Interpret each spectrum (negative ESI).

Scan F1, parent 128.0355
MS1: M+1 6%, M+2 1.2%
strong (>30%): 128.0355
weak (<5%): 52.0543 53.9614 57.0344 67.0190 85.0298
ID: The ion is C5H6NO3-. Elutes at 299 s. CE 40.
Assigned peaks: 57.0344 C3H5O- (loss of C2HNO2); 67.0190 C4H3O- (loss of CH3NO2); 85.0298 C4H5O2- (loss of HNCO); 128.0355 C5H6NO3- (precursor)

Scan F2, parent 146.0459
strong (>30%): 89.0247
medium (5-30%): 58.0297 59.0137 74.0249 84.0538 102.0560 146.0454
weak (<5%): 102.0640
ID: The ion is C5H8NO4-. Class: Carboxylic acids and derivatives. Elutes at 442 s. CE 40.
Assigned peaks: 58.0297 C2H4NO- (loss of C3H4O3); 59.0137 C2H3O2- (loss of C3H5NO2); 74.0249 C2H4NO2- (loss of C3H4O2); 89.0247 C3H5O3- (loss of C2H3NO); 102.0560 C4H8NO2- (loss of CO2); 146.0454 C5H8NO4- (precursor)

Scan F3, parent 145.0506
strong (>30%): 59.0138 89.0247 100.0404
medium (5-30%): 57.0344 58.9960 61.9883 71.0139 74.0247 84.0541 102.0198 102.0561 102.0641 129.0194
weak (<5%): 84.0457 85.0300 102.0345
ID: The ion is C6H9O4-. Elutes at 453 s. CE 40.
Assigned peaks: 57.0344 C3H5O- (loss of C3H4O3); 59.0138 C2H3O2- (loss of C4H6O2); 71.0139 C3H3O2- (loss of C3H6O2); 85.0300 C4H5O2- (loss of C2H4O2); 89.0247 C3H5O3- (loss of C3H4O); 129.0194 C5H5O4- (loss of CH4)

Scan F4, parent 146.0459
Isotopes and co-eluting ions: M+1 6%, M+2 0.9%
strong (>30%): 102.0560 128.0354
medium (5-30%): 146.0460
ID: The ion is C5H8NO4-. Class: Carboxylic acids and derivatives. Elutes at 521 s. CE 40.
Assigned peaks: 102.0560 C4H8NO2- (loss of CO2); 128.0354 C5H6NO3- (loss of H2O); 146.0460 C5H8NO4- (precursor)

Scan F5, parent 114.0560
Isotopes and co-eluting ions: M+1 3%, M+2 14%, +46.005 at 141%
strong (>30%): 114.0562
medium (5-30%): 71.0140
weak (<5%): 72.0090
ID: Likely formula C5H9NO2 ([M-H]-, ion C5H8NO2-). Elutes at 530 s. CE 40.
Assigned peaks: 71.0140 C3H3O2- (loss of C2H5N); 72.0090 C2H2NO2- (loss of C3H6); 114.0562 C5H8NO2- (precursor)
Ranked candidates for C5H9NO2 [M-H]-: 3-aminocyclobutane-1-carboxylic acid, NC1CC(C(=O)O)C1: 10%; 4-methylazetidine-2-carboxylic acid, CC1CC(C(=O)O)N1: 5%; 1-methylazetidine-2-carboxylic acid, CN1CCC1C(=O)O: 4%; 2-aminocyclobutane-1-carboxylic acid, NC1CCC1C(=O)O: 4%; something else: 77%

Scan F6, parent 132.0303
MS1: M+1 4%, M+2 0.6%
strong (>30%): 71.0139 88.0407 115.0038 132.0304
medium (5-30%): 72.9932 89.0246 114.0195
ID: Best structure, with high confidence: Aspartic acid, NC(CC(=O)O)C(=O)O (C4H7NO4, [M-H]-). Elutes at 534 s. CE 40.
Assigned peaks: 71.0139 C3H3O2- (loss of CH3NO2); 72.9932 C2HO3- (loss of C2H5NO); 88.0407 C3H6NO2- (loss of CO2); 89.0246 C3H5O3- (loss of HNCO); 114.0195 C4H4NO3- (loss of H2O); 115.0038 C4H3O4- (loss of NH3); 132.0304 C4H6NO4- (precursor)
Ranked candidates for C4H7NO4 [M-H]-: Aspartic acid, NC(CC(=O)O)C(=O)O: 95%; something else: 5%

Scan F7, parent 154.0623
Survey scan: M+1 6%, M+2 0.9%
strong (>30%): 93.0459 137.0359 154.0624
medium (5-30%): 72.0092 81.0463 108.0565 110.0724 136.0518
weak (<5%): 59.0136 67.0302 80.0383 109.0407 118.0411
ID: [M-H]- of histidine (C6H9N3O2); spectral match. NC(Cc1cnc[nH]1)C(=O)O. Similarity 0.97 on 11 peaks. Elutes at 537 s. CE 40.
Assigned peaks: 67.0302 C3H3N2- (loss of C3H5NO2); 72.0092 C2H2NO2- (loss of C4H6N2); 81.0463 C4H5N2- (loss of C2H3NO2); 93.0459 C5H5N2- (loss of CH3NO2); 108.0565 C5H6N3- (loss of CH2O2); 109.0407 C5H5N2O- (loss of CH3NO); 110.0724 C5H8N3- (loss of CO2); 118.0411 C6H4N3- (loss of 2 H2O); 136.0518 C6H6N3O- (loss of H2O); 137.0359 C6H5N2O2- (loss of NH3); 154.0624 C6H8N3O2- (precursor)

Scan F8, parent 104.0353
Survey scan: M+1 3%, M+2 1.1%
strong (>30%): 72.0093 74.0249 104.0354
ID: Likely formula C3H7NO3 ([M-H]-, ion C3H6NO3-). Elutes at 546 s. CE 40.
Assigned peaks: 72.0093 C2H2NO2- (loss of CH4O); 74.0249 C2H4NO2- (loss of CH2O); 104.0354 C3H6NO3- (precursor)
Ranked candidates for C3H7NO3 [M-H]-: SERINE, NC(CO)C(=O)O: 22%; 2,3-dihydroxypropanamide, NC(=O)C(O)CO: 7%; something else: 71%

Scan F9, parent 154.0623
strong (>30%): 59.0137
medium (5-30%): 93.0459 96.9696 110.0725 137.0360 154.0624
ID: The ion is C6H8N3O2-. Class: Carboxylic acids and derivatives. Elutes at 623 s. CE 40.
Assigned peaks: 59.0137 C2H3O2- (loss of C4H5N3); 93.0459 C5H5N2- (loss of CH3NO2); 110.0725 C5H8N3- (loss of CO2); 137.0360 C6H5N2O2- (loss of NH3); 154.0624 C6H8N3O2- (precursor)

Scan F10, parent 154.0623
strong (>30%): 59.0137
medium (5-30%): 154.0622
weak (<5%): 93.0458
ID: The ion is C6H8N3O2-. Elutes at 647 s. CE 40.
Assigned peaks: 59.0137 C2H3O2- (loss of C4H5N3); 93.0458 C5H5N2- (loss of CH3NO2); 154.0622 C6H8N3O2- (precursor)

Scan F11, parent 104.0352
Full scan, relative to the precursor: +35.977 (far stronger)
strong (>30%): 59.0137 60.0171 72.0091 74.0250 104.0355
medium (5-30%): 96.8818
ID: Likely formula C3H7NO3 ([M-H]-, ion C3H6NO3-). Elutes at 647 s. CE 40.
Assigned peaks: 59.0137 C2H3O2- (loss of CH3NO); 72.0091 C2H2NO2- (loss of CH4O); 74.0250 C2H4NO2- (loss of CH2O); 104.0355 C3H6NO3- (precursor)
Ranked candidates for C3H7NO3 [M-H]-: SERINE, NC(CO)C(=O)O: 37%; something else: 63%

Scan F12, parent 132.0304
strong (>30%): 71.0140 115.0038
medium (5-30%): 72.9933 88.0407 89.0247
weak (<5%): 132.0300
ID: Best structure, with high confidence: Aspartic acid, NC(CC(=O)O)C(=O)O (C4H7NO4, [M-H]-). Class: Carboxylic acids and derivatives. Elutes at 651 s. CE 40.
Assigned peaks: 71.0140 C3H3O2- (loss of CH3NO2); 72.9933 C2HO3- (loss of C2H5NO); 88.0407 C3H6NO2- (loss of CO2); 89.0247 C3H5O3- (loss of HNCO); 115.0038 C4H3O4- (loss of NH3); 132.0300 C4H6NO4- (precursor)
Ranked candidates for C4H7NO4 [M-H]-: Aspartic acid, NC(CC(=O)O)C(=O)O: 95%; something else: 5%

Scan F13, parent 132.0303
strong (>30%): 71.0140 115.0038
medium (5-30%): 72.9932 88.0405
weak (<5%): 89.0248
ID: The ion is C4H6NO4-. Class: Carboxylic acids and derivatives. Elutes at 805 s. CE 40.
Assigned peaks: 71.0140 C3H3O2- (loss of CH3NO2); 72.9932 C2HO3- (loss of C2H5NO); 88.0405 C3H6NO2- (loss of CO2); 89.0248 C3H5O3- (loss of HNCO); 115.0038 C4H3O4- (loss of NH3)

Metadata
Organism or sample type: Mus musculus
Mass spectrometer: Thermo Q Exactive Orbitrap
Genotype: myeloid Arg1 knockout (LysM-Cre; Arg1fl/fl)
Material: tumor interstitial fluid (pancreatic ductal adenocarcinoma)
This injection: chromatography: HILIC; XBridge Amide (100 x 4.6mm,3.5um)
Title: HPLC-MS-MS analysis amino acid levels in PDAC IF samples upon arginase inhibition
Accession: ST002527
